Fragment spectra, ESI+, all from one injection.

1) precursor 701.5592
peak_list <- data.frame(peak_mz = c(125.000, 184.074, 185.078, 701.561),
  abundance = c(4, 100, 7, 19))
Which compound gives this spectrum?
SM 34:2;O2, C39H77N2O6P, [M+H]+; sphingomyelin by its class-specific fragments. Elutes at 724 s.
Fragment ions: 701.561: C39H78N2O6P+ precursor; 184.074: C5H15NO4P+

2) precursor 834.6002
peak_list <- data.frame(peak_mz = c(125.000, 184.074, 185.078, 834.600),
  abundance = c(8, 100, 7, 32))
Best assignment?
Lipid PC 40:6 (C48H84NO8P, [M+H]+); chains and positions are not fixed. Elutes at 748 s.
Fragment ions: 834.600: C48H85NO8P+ precursor; 184.074: C5H15NO4P+; 125.000: C2H6O4P+

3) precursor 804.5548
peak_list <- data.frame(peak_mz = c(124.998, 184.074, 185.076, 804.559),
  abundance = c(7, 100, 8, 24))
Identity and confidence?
phosphatidylcholine; PC 38:7; C46H78NO8P; [M+H]+. Elutes at 754 s.
Fragment ions: 804.559: C46H79NO8P+ precursor; 184.074: C5H15NO4P+

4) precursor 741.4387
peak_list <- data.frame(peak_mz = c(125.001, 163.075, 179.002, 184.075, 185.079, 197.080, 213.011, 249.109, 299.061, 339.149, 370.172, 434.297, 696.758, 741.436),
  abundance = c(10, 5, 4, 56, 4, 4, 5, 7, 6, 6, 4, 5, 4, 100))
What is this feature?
No confident match or formula. Elutes at 757 s.

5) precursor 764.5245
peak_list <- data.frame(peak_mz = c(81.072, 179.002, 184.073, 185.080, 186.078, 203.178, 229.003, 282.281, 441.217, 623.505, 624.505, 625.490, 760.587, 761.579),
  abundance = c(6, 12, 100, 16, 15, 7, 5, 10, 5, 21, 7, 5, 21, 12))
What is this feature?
Composition C43H75NO8P+; not identified further. Elutes at 762 s.
Fragment ions: 625.490: C40H65O5+ loss of C3H10NO3P; 624.505: C40H66NO4+ loss of C3H9O4P; 282.281: C18H36NO+; 184.073: C9H12O4+•

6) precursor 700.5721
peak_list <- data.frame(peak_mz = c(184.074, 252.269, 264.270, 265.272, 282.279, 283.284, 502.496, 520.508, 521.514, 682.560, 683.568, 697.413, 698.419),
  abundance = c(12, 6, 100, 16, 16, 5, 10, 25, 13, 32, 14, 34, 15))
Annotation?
Head-group and chain ions give hexosylceramide: HexCer 18:1;O2/16:0, C40H77NO8, [M+H]+. Elutes at 764 s.
Fragment ions: 521.514: C38H65+ loss of C2H13NO8; 264.270: C18H34N+; 252.269: C17H34N+

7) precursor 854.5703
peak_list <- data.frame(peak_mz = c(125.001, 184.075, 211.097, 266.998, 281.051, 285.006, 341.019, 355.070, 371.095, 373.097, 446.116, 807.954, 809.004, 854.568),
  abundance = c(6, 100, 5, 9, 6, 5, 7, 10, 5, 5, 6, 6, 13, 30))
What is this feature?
[M+H]+ of PC 42:10, C50H80NO8P (rule-based lipid annotation). Elutes at 768 s.
Fragment ions: 854.568: C50H81NO8P+ precursor; 371.095: C23H15O5+; 211.097: C11H15O4+; 184.075: C5H15NO4P+; 125.001: C2H6O4P+

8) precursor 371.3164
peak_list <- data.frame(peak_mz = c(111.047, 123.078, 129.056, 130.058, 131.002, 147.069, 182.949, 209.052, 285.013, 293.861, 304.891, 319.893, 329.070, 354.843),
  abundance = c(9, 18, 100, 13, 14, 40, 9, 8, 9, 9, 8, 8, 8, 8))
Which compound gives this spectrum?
Composition C22H43O4+; not identified further. Elutes at 883 s.
Fragment ions: 129.056: C6H9O3+

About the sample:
Sample origin: Mus musculus
Acquired on: maXis 4G
Setting: specific-pathogen-free
Material: peripheral blood plasma
Dose: 10x dilution
Extract: methanol
Study: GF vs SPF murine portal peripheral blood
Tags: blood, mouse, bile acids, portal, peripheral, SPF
